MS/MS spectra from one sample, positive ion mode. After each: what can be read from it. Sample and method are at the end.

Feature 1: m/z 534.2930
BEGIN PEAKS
213.1237	100 = C10H17N2O3+
214.1269	59
86.0966	16 = C5H12N+
116.0708	13 = C5H10NO2+
71.0686	10
327.2110	7
326.2077	4 = C16H28N3O4+
183.1496	4 = C10H19N2O+
211.1445	4 = C11H19N2O2+
87.0999	3
117.0742	3
212.1478	3
184.1527	3
END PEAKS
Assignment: C26H40N5O7+; most likely C26H39N5O7 as [M+H]+. No structure assigned. Confidence 0.92. Elutes at 236 s.

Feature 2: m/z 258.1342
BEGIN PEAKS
98.0601	100 = C5H8NO+
99.0441	66 = C5H7O2+
124.0759	31 = C7H10NO+
71.0492	21 = C4H7O+
117.0574	20 = C8H7N+•
138.0916	19 = C8H12NO+
97.0648	15 = C6H9O+
58.0652	15 = C3H8N+
142.0867	14 = C7H12NO2+
70.0651	13 = C4H8N+
81.0336	13 = C5H5O+
258.1359	12 = C12H20NO5+ (precursor)
55.9345	12
150.0922	12 = C9H12NO+
END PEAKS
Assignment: Composition C12H20NO5+; not identified further. Confidence 1.00. Elutes at 237 s.

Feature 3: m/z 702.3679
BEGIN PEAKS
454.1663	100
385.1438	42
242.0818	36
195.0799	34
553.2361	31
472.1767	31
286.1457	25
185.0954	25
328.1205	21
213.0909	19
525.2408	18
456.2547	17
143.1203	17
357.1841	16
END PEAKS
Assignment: Unassigned. Elutes at 237 s.

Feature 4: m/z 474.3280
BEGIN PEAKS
89.0596	100 = C4H9O2+
133.0860	58
177.1126	12 = C8H17O4+
87.0440	8 = C4H7O2+
283.1763	6
429.2726	5
70.0651	4
327.2027	3
239.1501	3
221.1392	3
131.0703	3
147.1018	3
159.0920	3
72.0806	3
END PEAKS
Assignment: C21H48NO10+; most likely C21H44O10 as [M+NH4]+. No structure assigned. Confidence 0.93. Elutes at 238 s.
Chance of each structure for C21H44O10 [M+NH4]+: CCCOCCOCCOCCOCCOCCOCCOCCOCCOCCO, p=0.10 | CC(O)COC(C)COC(C)COCCOCCOCCOCCOCCOCCO (in silico), p=0.08 | CC(CO)OCC(C)OCC(C)OCCOCCOCCOCCOCCOCCO (in silico), p=0.07 | CC(C)OCCOCCOCCOCCOCCOCCOCCOCCOCCO, p=0.03 | something else, p=0.72

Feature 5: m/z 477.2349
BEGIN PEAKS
72.0807	100 = C4H10N+
70.0651	42 = C4H8N+
185.0928	35 = C8H13N2O3+
213.0878	27 = C9H13N2O4+
312.1574	22
243.0888	18 = C14H13NO3+•
120.0809	15 = C8H10N+
196.0613	13 = C9H10NO4+
169.1340	9 = C9H17N2O+
116.0708	8 = C5H10NO2+
265.1562	6
86.0964	5 = C5H12N+
125.0711	5 = C6H9N2O+
459.1544	5
END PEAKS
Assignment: C23H33N4O7+; most likely C23H32N4O7 as [M+H]+. No structure assigned. Confidence 0.98. Elutes at 240 s.
Chance of each structure for C23H32N4O7 [M+H]+: CC(C)C(NC(=O)C1CCCN1C(=O)C(N)CC(=O)O)C(=O)NC(Cc1ccccc1)C(=O)O (in silico), p=0.16 | something else, p=0.84

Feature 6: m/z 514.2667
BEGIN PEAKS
270.1454	100 = C12H20N3O4+
70.0652	40 = C4H8N+
173.0925	38 = C7H13N2O3+
116.0707	28 = C5H10NO2+
155.0817	20 = C7H11N2O2+
217.1341	15 = C13H17N2O+
245.1291	7 = C14H17N2O2+
127.0868	4
514.2661	3 = C26H36N5O6+ (precursor)
417.2142	2
END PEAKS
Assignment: Composition C26H36N5O6+; not identified further. Confidence 1.00. Elutes at 242 s.

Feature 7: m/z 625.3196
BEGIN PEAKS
169.1338	100 = C9H17N2O+
437.2038	33 = C20H29N4O7+
338.1351	26 = C15H20N3O6+
409.2094	21
197.1288	17 = C10H17N2O2+
86.0965	15 = C5H12N+
385.2453	13 = C18H33N4O5+
189.1237	6 = C8H17N2O3+
310.2132	6 = C16H28N3O3+
183.1496	5 = C10H19N2O+
84.0807	5 = C5H10N+
116.0707	4 = C5H10NO2+
550.2869	4 = C26H40N5O8+
155.0818	4
END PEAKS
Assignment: C28H45N6O10+; most likely C28H44N6O10 as [M+H]+. No structure assigned. Class: Polypeptides. Confidence 0.98. Elutes at 243 s.

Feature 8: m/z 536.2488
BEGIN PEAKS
213.1238	100 = C10H17N2O3+
536.2475	84 = C26H35N5NaO6+ (precursor)
214.1271	84 = C6H17N5NaO2+
215.1290	47 = C12H15N4+
439.1955	37 = C21H28N4NaO5+
86.0965	24 = C5H12N+
71.0685	21
292.1279	20
116.0707	16 = C5H10NO2+
72.0808	13 = C4H10N+
195.0744	8 = C7H12N2NaO3+
328.2144	7
327.2115	7
84.0808	6 = C5H10N+
END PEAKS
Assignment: C26H35N5NaO6+; most likely C26H35N5O6 as [M+Na]+. No structure assigned. This ion alone may not settle the call. Confidence 0.93. Elutes at 243 s.

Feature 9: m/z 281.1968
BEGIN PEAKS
59.0491	100 = C3H7O+
89.0597	41 = C4H9O2+
123.0792	14
103.0753	8 = C5H11O2+
122.0713	8
120.0809	6
101.0597	4 = C5H9O2+
147.1019	4 = C7H15O3+
87.0439	3
57.0335	3
72.0807	3
81.0447	2
70.0651	2
END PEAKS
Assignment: C13H29O6+; most likely C13H28O6 as [M+H]+. No structure assigned. Class: Organooxygen compounds. Confidence 0.96. Elutes at 243 s.

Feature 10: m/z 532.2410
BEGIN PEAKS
217.1338	100 = C13H17N2O+
224.1033	48 = C10H14N3O3+
389.1821	47 = C19H25N4O5+
417.1766	43 = C20H25N4O6+
270.1088	34 = C11H16N3O5+
245.1287	29 = C14H17N2O2+
115.0866	29 = C5H11N2O+
116.0706	22 = C5H10NO2+
371.1710	18
252.0980	15 = C11H14N3O4+
72.0808	12 = C4H10N+
120.0808	12 = C8H10N+
263.1391	12 = C14H19N2O3+
127.0866	10 = C6H11N2O+
END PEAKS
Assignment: C25H34N5O8+; most likely C25H33N5O8 as [M+H]+. No structure assigned. Confidence 0.99. Elutes at 244 s.
Chance of each structure for C25H33N5O8 [M+H]+: NC(CC(=O)O)C(=O)NCC(=O)N1CCCC1C(=O)NC(Cc1ccccc1)C(=O)N1CCCC1C(=O)O (in silico), p=0.10 | something else, p=0.90

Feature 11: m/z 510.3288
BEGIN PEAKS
70.0651	100 = C4H8N+
183.1499	42 = C10H19N2O+
211.1451	29 = C11H19N2O2+
397.2466	28
86.0964	25 = C5H12N+
72.0807	21 = C4H10N+
300.1939	19
213.1240	14 = C10H17N2O3+
98.0600	14 = C5H8NO+
116.0708	11 = C5H10NO2+
84.0808	8 = C5H10N+
311.6904	6
84.0444	6 = C4H6NO+
312.1923	6 = C15H26N3O4+
END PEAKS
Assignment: C25H44N5O6+; most likely C25H43N5O6 as [M+H]+. No structure assigned. Class: Polypeptides. Confidence 0.93. Elutes at 245 s.

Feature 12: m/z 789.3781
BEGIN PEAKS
212.1037	100 = C9H14N3O3+
213.1241	92 = C10H17N2O3+
327.1676	83 = C15H19N8O+
120.0809	36 = C8H10N+
214.1275	32
789.3802	22 = C36H53N8O12+ (precursor)
350.1364	21 = C17H16N7O2+
86.0964	15 = C5H12N+
171.0773	12 = C7H11N2O3+
332.1241	12 = C16H18N3O5+
435.2245	11
116.0707	11 = C5H10NO2+
184.1082	11 = C8H14N3O2+
327.2111	10
END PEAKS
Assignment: C36H53N8O12+; most likely C36H52N8O12 as [M+H]+. No structure assigned. Confidence 0.90. Elutes at 245 s.

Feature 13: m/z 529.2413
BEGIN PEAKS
284.1034	100 = C15H14N3O3+
130.0648	38 = C9H8N+
301.1299	25 = C15H17N4O3+
86.0961	20 = C5H12N+
72.0805	15 = C4H10N+
412.1621	14 = C20H22N5O5+
84.0441	13 = C4H6NO+
170.0600	11 = C11H8NO+
101.0706	10 = C4H9N2O+
228.1345	8 = C10H18N3O3+
116.0703	6 = C5H10NO2+
84.0806	5 = C5H10N+
86.0597	5 = C4H8NO+
239.0818	5 = C14H11N2O2+
END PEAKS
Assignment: C25H33N6O7+; most likely C25H32N6O7 as [M+H]+. No structure assigned. Confidence 0.92. Elutes at 246 s.

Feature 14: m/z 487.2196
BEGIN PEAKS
72.0805	100 = C4H10N+
218.0815	73 = C12H12NO3+
84.0805	51 = C5H10N+
70.0649	30 = C4H8N+
219.1131	29 = C12H15N2O2+
89.1070	28 = C4H13N2+
136.0391	21 = C7H6NO2+
190.0864	12 = C11H12NO2+
137.0233	11 = C7H5O3+
235.1082	11 = C12H15N2O3+
351.2035	11 = C17H27N4O4+
82.0648	11 = C5H8N+
487.2198	10 = C24H31N4O7+ (precursor)
163.1077	9 = C6H15N2O3+
END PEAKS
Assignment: C24H31N4O7+; most likely C24H30N4O7 as [M+H]+. No structure assigned. Confidence 0.95. Elutes at 247 s.

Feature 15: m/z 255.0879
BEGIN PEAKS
128.0456	100 = C4H6N3O2+
144.0447	22 = C9H6NO+
110.0350	13 = C4H4N3O+
84.0556	7 = C3H6N3+
END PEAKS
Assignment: Composition C13H11N4O2+; not identified further. Class: Indoles and derivatives. Confidence 0.99. Elutes at 248 s.

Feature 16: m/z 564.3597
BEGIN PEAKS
89.0597	100 = C4H9O2+
133.0861	60
177.1126	12 = C8H17O4+
87.0441	12 = C4H7O2+
84.0807	6
187.1082	5
547.3362	3
116.0709	3
131.0702	3
221.1392	3
86.0598	3
175.0972	2
265.1652	2
86.0964	2
END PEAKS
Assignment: Composition C24H54NO13+; not identified further. Class: Organooxygen compounds. Confidence 1.00. Elutes at 248 s.

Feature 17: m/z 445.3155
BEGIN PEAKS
86.0960	100 = C5H12N+
99.0912	66 = C5H11N2+
427.3029	25 = C20H39N6O4+
409.2922	23 = C20H37N6O3+
70.0648	13
212.1754	12 = C11H22N3O+
141.1130	12 = C6H13N4+
367.2705	11 = C19H35N4O3+
100.0752	11 = C5H10NO+
142.0970	10 = C6H12N3O+
195.1488	8 = C11H19N2O+
233.1492	7
116.0702	7
237.1707	6
END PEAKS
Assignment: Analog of leupeptin (CC(=O)NC(CC(C)C)C(=O)NC(CC(C)C)C(=O)NC(C=O)CCCN=C(N)N); mass difference +18.0106, +H2O. Ion formula C20H41N6O5+. Probably water added: a hydrated form, or a less dehydrated ion of the same compound; the site is not known. The formula is firmer than the structure. Elutes at 249 s.

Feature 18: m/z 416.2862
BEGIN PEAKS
89.0595	100 = C4H9O2+
133.0858	45
87.0438	12 = C4H7O2+
177.1123	8 = C8H17O4+
147.1015	7 = C7H15O3+
103.0752	6 = C5H11O2+
131.0703	3
101.0595	3
239.1496	2
END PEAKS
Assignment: C18H42NO9+; most likely C18H38O9 as [M+NH4]+. No structure assigned. Confidence 0.98. Elutes at 250 s.
Chance of each structure for C18H38O9 [M+NH4]+: CC(O)COC(C)COCCOCCOCCOCCOCCOCCO (in silico), p=0.13 | COCCOCCOCCOCCOCCOCCOCCOCCCO, p=0.05 | COCCOCCOCCOCCOCCOCCOCCOCCOC, p=0.05 | CC(CO)OCC(C)OCCOCCOCCOCCOCCOCCO (in silico), p=0.03 | something else, p=0.74

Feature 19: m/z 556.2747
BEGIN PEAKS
556.2740	100 = C26H39N5NaO7+ (precursor)
459.2212	62 = C21H32N4NaO6+
362.1685	26 = C16H25N3NaO5+
235.1054	13 = C10H16N2NaO3+
316.1634	10 = C15H23N3NaO3+
344.1595	6
138.0523	5 = C5H9NNaO2+
230.0900	4 = C10H13N3NaO2+
249.0843	4 = C10H14N2NaO4+
231.0740	4 = C10H12N2NaO3+
86.0961	4 = C5H12N+
270.1451	4 = C12H20N3O4+
116.0703	4 = C5H10NO2+
348.1890	3
END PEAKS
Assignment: C26H39N5NaO7+; most likely C26H39N5O7 as [M+Na]+. No structure assigned. Class: Polypeptides. Confidence 0.97. Elutes at 250 s.
Chance of each structure for C26H39N5O7 [M+Na]+: CCC(C)C(NC(=O)C1CCCN1C(=O)C1CCC(=O)N1)C(=O)N1CCCC1C(=O)N1CCCC1C(=O)O (in silico), p=0.09 | CC(C)CC(NC(=O)C1CCCN1C(=O)C1CCC(=O)N1)C(=O)N1CCCC1C(=O)N1CCCC1C(=O)O (in silico), p=0.04 | something else, p=0.87

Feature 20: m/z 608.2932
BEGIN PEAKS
344.1454	100 = C14H22N3O7+
187.1075	52 = C8H15N2O3+
229.1184	39 = C10H17N2O4+
201.1232	38 = C9H17N2O3+
415.2198	25 = C18H31N4O7+
110.0710	20 = C5H8N3+
443.2150	19
86.0961	16 = C5H12N+
213.1236	14 = C10H17N2O3+
166.0862	13 = C9H12NO2+
215.1026	12 = C9H15N2O4+
227.0666	12 = C9H11N2O5+
84.0805	11 = C5H10N+
245.0766	11 = C9H13N2O6+
END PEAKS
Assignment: C28H42N5O10+; most likely C28H41N5O10 as [M+H]+. No structure assigned. Confidence 0.99. Elutes at 250 s.

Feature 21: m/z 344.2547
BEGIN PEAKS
86.0963	100 = C5H12N+
72.0807	41 = C4H10N+
185.1653	33 = C10H21N2O+
98.0600	9 = C5H8NO+
109.1012	8 = C8H13+
70.0650	8 = C4H8N+
69.0698	5 = C5H9+
99.0441	5 = C5H7O2+
107.0857	5 = C8H11+
137.0963	4 = C9H13O+
95.0855	4
231.1711	3
111.0803	3
213.1604	3
END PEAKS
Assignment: C17H34N3O4+; most likely C17H33N3O4 as [M+H]+. No structure assigned. Confidence 0.95. Elutes at 251 s.

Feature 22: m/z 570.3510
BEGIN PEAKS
243.1342	100 = C11H19N2O4+
215.1392	52 = C10H19N2O3+
86.0964	47 = C5H12N+
356.2180	35 = C17H30N3O5+
116.0706	18 = C5H10NO2+
185.1649	15 = C10H21N2O+
455.2858	14 = C22H39N4O6+
427.2917	10 = C21H39N4O5+
213.1600	7 = C11H21N2O2+
342.2018	5 = C16H28N3O5+
197.1285	2
297.1808	2
END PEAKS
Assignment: C27H48N5O8+; most likely C27H47N5O8 as [M+H]+. No structure assigned. Confidence 0.99. Elutes at 252 s.

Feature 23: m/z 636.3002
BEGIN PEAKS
358.1354	100 = C13H20N5O7+
230.0775	97 = C8H12N3O5+
247.1039	58 = C8H15N4O5+
120.0807	53 = C8H10N+
84.0444	41 = C4H6NO+
505.2032	34 = C22H29N6O8+
244.0931	32 = C9H14N3O5+
101.0710	30 = C4H9N2O+
86.0964	29 = C5H12N+
323.0989	29 = C13H15N4O6+
341.1089	29 = C13H17N4O7+
212.0667	29 = C8H10N3O4+
226.0823	28 = C9H12N3O4+
133.0606	24 = C4H9N2O3+
END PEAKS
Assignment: C28H42N7O10+; most likely C28H41N7O10 as [M+H]+. No structure assigned. Confidence 0.99. Elutes at 253 s.

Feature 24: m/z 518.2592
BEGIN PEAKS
419.1904	100 = C18H28N4NaO6+
518.2574	73 = C23H37N5NaO7+ (precursor)
306.1063	72 = C12H17N3NaO5+
373.1849	23 = C17H26N4NaO4+
401.1797	5 = C18H26N4NaO5+
70.0649	3
350.2048	3
72.0806	2
209.0535	2
86.0961	2
251.1363	2
END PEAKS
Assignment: C23H37N5NaO7+; most likely C23H37N5O7 as [M+Na]+. No structure assigned. Confidence 0.98. Elutes at 254 s.
Chance of each structure for C23H37N5O7 [M+Na]+: CCC(C)C(NC(=O)C1CCCN1C(=O)CNC(=O)C1CCC(=O)N1)C(=O)NC(C(=O)O)C(C)C (in silico), p=0.15 | CC(C)CC(NC(=O)C1CCCN1C(=O)CNC(=O)C1CCC(=O)N1)C(=O)NC(C(=O)O)C(C)C (in silico), p=0.07 | something else, p=0.78

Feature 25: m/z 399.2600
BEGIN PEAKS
89.0597	100 = C4H9O2+
133.0862	34
87.0441	12 = C4H7O2+
147.1019	5 = C7H15O3+
103.0755	4 = C5H11O2+
101.0598	4
177.1128	3
70.0651	3
END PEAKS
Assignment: C18H39O9+; most likely C18H38O9 as [M+H]+. No structure assigned. Confidence 0.99. Elutes at 254 s.

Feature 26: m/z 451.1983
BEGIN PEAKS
150.0551	100 = C8H8NO2+
281.1291	100 = C17H17N2O2+
285.1241	92 = C16H17N2O3+
302.1506	68 = C16H20N3O3+
159.0919	42 = C10H11N2+
152.0708	36 = C8H10NO2+
130.0653	34 = C9H8N+
170.0603	15 = C11H8NO+
116.0707	14 = C5H10NO2+
70.0652	12 = C4H8N+
114.0551	11 = C5H8NO2+
144.0810	11 = C10H10N+
263.1185	10 = C17H15N2O+
169.0764	10 = C11H9N2+
END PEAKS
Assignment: C24H27N4O5+; most likely C24H26N4O5 as [M+H]+. No structure assigned. Confidence 0.97. Elutes at 255 s.

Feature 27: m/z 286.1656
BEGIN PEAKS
98.0597	100 = C5H8NO+
286.1655	13 = C14H24NO5+ (precursor)
97.0645	11 = C6H9O+
99.0437	11 = C5H7O2+
107.0852	10 = C8H11+
111.0801	7 = C7H11O+
153.0907	6 = C9H13O2+
70.0649	5 = C4H8N+
69.0696	5 = C5H9+
125.0958	5 = C8H13O+
93.0696	5 = C7H9+
57.0333	5 = C3H5O+
71.0489	4
135.0802	3
END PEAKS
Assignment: Composition C14H24NO5+; not identified further. Confidence 0.98. Elutes at 255 s.

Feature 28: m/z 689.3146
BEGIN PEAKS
411.1878	100 = C18H27N4O7+
136.0757	54 = C8H10NO+
197.1286	34 = C10H17N2O2+
159.0765	30 = C6H11N2O3+
279.1345	30
116.0706	29 = C5H10NO2+
383.1930	28 = C17H27N4O6+
225.1237	20 = C11H17N2O3+
340.1506	16 = C15H22N3O6+
546.2554	9 = C26H36N5O8+
574.2504	8 = C27H36N5O9+
365.1823	8 = C17H25N4O5+
294.1454	6 = C14H20N3O4+
86.0964	5 = C5H12N+
END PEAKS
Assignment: C32H45N6O11+; most likely C32H44N6O11 as [M+H]+. No structure assigned. Confidence 0.98. Elutes at 257 s.

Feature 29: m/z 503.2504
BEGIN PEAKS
84.0813	100 = C5H10N+
86.0970	68 = C5H12N+
70.0656	40 = C4H8N+
220.0993	28 = C15H12N2+•
103.1236	26 = C5H15N2+
217.1360	22
367.2385	17 = C23H31N2O2+
277.1216	13 = C19H17O2+
120.0818	12 = C8H10N+
84.0450	11 = C4H6NO+
503.2548	10 = C25H35N4O7+ (precursor)
129.1033	10
72.0812	9 = C4H10N+
102.0556	9 = C4H8NO2+
END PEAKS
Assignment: C25H35N4O7+; most likely C25H34N4O7 as [M+H]+. No structure assigned. Class: Benzene and substituted derivatives. Confidence 0.93. Elutes at 257 s.
Chance of each structure for C25H34N4O7 [M+H]+: NCCCCCNC(=O)C(CCCCNC(=O)c1cccc(O)c1O)NC(=O)c1cccc(O)c1O (in silico), p=0.12 | CNCCCCNC(=O)C(CCCCNC(=O)c1cccc(O)c1O)NC(=O)c1cccc(O)c1O (in silico), p=0.08 | something else, p=0.80

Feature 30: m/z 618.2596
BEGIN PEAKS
217.1339	100 = C13H17N2O+
245.1289	23 = C14H17N2O2+
259.0750	22
475.2009	16 = C23H31N4O5S+
360.1920	16
195.0766	9 = C9H11N2O3+
356.1277	9 = C15H22N3O5S+
503.1955	9 = C24H31N4O6S+
167.0817	8 = C8H11N2O2+
116.0706	6 = C5H10NO2+
328.1328	4
263.1393	3
139.0866	3
411.2032	2
END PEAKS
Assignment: C29H40N5O8S+; most likely C29H39N5O8S as [M+H]+. No structure assigned. Confidence 0.95. Elutes at 258 s.
Chance of each structure for C29H39N5O8S [M+H]+: CS(=O)CCC(NC(=O)C1CCC(=O)N1)C(=O)N1CCCC1C(=O)NC(Cc1ccccc1)C(=O)N1CCCC1C(=O)O (in silico), p=0.12 | something else, p=0.88

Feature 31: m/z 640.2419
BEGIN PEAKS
576.2436	100 = C28H35N5NaO7+
479.1903	44
640.2414	37 = C29H39N5NaO8S+ (precursor)
382.1749	19
433.1857	16
332.1221	16
380.1588	14
285.1216	10 = C14H18N2NaO3+
435.2011	10
339.1320	9
439.1956	5
461.1803	5 = C23H26N4NaO5+
437.1805	4
281.1265	3
END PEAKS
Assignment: C29H39N5NaO8S+; most likely C29H39N5O8S as [M+Na]+. No structure assigned. Confidence 0.95. Elutes at 259 s.

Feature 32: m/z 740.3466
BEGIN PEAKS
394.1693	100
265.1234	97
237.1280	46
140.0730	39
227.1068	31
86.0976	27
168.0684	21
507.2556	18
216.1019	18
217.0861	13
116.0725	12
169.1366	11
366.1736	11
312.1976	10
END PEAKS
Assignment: No annotation. Elutes at 259 s.

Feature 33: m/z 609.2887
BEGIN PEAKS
313.1149	100 = C12H17N4O6+
331.1255	52 = C12H19N4O7+
86.0965	45 = C5H12N+
426.1992	40 = C18H28N5O7+
230.0777	28 = C8H12N3O5+
295.1044	26 = C12H15N4O5+
285.1201	23 = C11H17N4O5+
173.0560	22 = C6H9N2O4+
398.2044	21 = C17H28N5O6+
279.1711	21 = C15H23N2O3+
187.1444	15 = C9H19N2O2+
145.0609	13 = C5H9N2O3+
198.0876	12 = C8H12N3O3+
303.1306	11 = C11H19N4O6+
END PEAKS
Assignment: C27H41N6O10+; most likely C27H40N6O10 as [M+H]+. No structure assigned. Confidence 0.98. Elutes at 259 s.

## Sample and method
Source: Burkholderia
MS platform: Orbitrap ID-X
Study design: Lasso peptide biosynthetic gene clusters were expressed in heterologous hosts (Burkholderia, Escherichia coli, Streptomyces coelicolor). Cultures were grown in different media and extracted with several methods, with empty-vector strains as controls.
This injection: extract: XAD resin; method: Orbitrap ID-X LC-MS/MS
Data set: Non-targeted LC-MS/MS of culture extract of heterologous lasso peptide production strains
